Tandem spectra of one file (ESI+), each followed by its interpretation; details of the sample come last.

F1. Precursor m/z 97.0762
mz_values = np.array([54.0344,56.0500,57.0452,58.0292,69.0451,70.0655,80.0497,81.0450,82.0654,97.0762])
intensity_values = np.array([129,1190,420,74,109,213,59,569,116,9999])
ann = ["C3H4N+","C3H6N+","C2H5N2+","","C3H5N2+","C4H8N+","C5H6N+","C4H5N2+","","precursor"]
Call: The ion is C5H9N2+. RT 410 s.

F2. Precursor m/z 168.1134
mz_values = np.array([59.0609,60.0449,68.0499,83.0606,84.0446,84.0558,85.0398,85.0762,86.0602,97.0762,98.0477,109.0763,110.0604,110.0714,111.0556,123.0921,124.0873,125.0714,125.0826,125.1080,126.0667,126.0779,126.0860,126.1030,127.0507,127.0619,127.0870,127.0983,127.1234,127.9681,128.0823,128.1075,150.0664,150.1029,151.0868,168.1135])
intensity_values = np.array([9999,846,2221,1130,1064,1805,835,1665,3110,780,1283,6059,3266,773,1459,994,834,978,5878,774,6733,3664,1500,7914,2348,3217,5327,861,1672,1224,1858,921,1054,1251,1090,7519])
ann = ["C2H7N2+","C2H6NO+","C4H6N+","C4H7N2+","C4H6NO+","C3H6N3+","C3H5N2O+","C4H9N2+","C4H8NO+","C5H9N2+","","C6H9N2+","C6H8NO+","C5H8N3+","C5H7N2O+","C7H11N2+","C6H10N3+","C6H9N2O+","","C7H13N2+","C5H8N3O+","","","C6H12N3+","","","C6H11N2O+","","","","C5H10N3O+","C7H14NO+","","C8H12N3+","C8H11N2O+","precursor"]
Call: The ion is C8H14N3O+. RT 439 s.

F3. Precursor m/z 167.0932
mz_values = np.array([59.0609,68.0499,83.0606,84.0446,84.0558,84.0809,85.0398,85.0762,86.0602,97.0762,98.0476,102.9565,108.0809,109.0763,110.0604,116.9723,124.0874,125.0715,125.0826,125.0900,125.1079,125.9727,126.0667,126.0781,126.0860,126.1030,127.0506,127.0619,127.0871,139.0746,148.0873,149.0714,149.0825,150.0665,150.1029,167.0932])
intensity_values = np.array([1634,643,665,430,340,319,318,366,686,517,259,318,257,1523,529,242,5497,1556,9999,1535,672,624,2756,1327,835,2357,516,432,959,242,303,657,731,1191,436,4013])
ann = ["C2H7N2+","C4H6N+","C4H7N2+","C4H6NO+","","","","","C4H8NO+","C5H9N2+","","","","C6H9N2+","C6H8NO+","","C6H10N3+","C6H9N2O+","C5H9N4+","","","","C5H8N3O+","","","","","C4H7N4O+","C6H11N2O+","","","","C7H9N4+","C7H8N3O+","","precursor"]
Call: The ion is C7H11N4O+. RT 389 s.

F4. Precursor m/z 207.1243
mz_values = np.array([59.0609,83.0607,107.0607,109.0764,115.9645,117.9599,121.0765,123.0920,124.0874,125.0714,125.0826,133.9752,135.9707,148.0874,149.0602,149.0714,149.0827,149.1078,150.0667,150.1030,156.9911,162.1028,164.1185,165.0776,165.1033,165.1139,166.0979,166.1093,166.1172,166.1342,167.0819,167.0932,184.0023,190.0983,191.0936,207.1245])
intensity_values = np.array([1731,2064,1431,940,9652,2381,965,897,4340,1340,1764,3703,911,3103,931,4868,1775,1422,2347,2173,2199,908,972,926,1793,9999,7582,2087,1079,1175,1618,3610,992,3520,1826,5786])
ann = ["C2H7N2+","C4H7N2+","C6H7N2+","C6H9N2+","","","C7H9N2+","C7H11N2+","C6H10N3+","C6H9N2O+","C5H9N4+","","","C8H10N3+","","C8H9N2O+","C7H9N4+","C9H13N2+","C7H8N3O+","C8H12N3+","","C9H12N3+","C9H14N3+","C7H9N4O+","C9H13N2O+","C8H13N4+","C8H12N3O+","","","","","C7H11N4O+","","C10H12N3O+","C9H11N4O+","precursor"]
Call: The ion is C10H15N4O+. This ion alone may not settle the call. RT 446 s.

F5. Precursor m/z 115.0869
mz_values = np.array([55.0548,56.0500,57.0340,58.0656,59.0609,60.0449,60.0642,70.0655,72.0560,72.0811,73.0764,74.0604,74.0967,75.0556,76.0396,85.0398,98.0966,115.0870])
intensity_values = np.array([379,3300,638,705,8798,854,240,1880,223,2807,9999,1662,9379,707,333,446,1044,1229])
ann = ["","C3H6N+","C3H5O+","C3H8N+","C2H7N2+","C2H6NO+","","C4H8N+","","C4H10N+","C3H9N2+","C3H8NO+","","C2H7N2O+","","C3H5N2O+","","precursor"]
Call: Ion C5H11N2O+, likely [M+H]+ of C5H10N2O; structure open. RT 441 s.

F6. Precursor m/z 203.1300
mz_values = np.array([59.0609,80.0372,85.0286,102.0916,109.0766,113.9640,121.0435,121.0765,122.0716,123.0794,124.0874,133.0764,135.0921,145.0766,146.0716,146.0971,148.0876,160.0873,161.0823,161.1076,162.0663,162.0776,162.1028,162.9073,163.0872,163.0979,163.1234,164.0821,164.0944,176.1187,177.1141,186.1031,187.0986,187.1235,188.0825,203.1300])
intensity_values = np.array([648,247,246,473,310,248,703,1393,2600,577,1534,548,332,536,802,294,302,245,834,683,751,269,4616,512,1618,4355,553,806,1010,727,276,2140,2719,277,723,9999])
ann = ["C2H7N2+","","","","C6H9N2+","","","C7H9N2+","C6H8N3+","C6H9N3+•","C6H10N3+","C8H9N2+","C8H11N2+","C9H9N2+","C8H8N3+","C10H12N+","C8H10N3+","C9H10N3+","C8H9N4+","C10H13N2+","","","C9H12N3+","","","C8H11N4+","C10H15N2+","","","C10H14N3+","","C11H12N3+","C10H11N4+","","","precursor"]
Call: The ion is C11H15N4+. RT 421 s.

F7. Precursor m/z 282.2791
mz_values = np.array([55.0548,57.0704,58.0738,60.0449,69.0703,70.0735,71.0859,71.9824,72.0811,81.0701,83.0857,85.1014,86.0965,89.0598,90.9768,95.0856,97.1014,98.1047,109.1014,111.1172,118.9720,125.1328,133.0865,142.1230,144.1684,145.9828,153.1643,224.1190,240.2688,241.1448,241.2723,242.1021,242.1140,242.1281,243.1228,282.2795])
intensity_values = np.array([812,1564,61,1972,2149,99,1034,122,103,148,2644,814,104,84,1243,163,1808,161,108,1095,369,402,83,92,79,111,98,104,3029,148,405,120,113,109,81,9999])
ann = ["C4H7+","C4H9+","","C2H6NO+","C5H9+","","C5H11+","","","C6H9+","C6H11+","C6H13+","","","","C7H11+","C7H13+","","","C8H15+","","C9H17+","","","","","","","C16H34N+","","","","","","","precursor"]
Call: The ion is C18H36NO+. May be an in-source fragment. RT 420 s.

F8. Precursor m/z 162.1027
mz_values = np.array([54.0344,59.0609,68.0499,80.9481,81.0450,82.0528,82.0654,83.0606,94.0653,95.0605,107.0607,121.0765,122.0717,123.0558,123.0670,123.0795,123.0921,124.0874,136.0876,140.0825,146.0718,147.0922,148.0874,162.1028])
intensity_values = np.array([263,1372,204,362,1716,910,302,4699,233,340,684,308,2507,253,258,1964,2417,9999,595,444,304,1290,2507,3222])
ann = ["","C2H7N2+","","","C4H5N2+","","","C4H7N2+","","","C6H7N2+","","C6H8N3+","","","C6H9N3+•","C7H11N2+","C6H10N3+","C7H10N3+","","","","C8H10N3+","precursor"]
Call: Ion formula probably C9H12N3+. RT 434 s.

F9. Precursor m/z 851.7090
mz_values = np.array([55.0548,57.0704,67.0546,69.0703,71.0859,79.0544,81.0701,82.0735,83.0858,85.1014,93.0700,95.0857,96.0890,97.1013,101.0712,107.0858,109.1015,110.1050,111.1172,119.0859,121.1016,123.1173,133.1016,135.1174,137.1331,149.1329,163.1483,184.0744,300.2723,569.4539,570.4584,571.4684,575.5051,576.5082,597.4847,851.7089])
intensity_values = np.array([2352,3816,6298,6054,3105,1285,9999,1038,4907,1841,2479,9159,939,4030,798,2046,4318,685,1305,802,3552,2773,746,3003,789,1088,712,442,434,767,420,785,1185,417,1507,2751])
ann = ["C4H7+","C4H9+","C5H7+","C5H9+","C5H11+","C6H7+","C6H9+","","C6H11+","C6H13+","C7H9+","C7H11+","","C7H13+","","C8H11+","C8H13+","","C8H15+","C9H11+","C9H13+","C9H15+","C10H13+","C10H15+","C10H17+","C11H17+","C12H19+","","","C35H62NaO4+","","","C37H67O4+","","C37H66NaO4+","precursor"]
Call: Ion C53H96NaO6+, likely [M+Na]+ of C53H96O6; structure open. Likely class: Glycerolipids. RT 436 s.

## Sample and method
Source: Mus musculus
Instrument: Q Exactive
Study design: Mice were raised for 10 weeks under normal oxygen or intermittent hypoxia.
This injection: material: aorta
Study: 2017 Mouse intermittent hypoxia (IH) - Aorta & pulmonary artery
Repository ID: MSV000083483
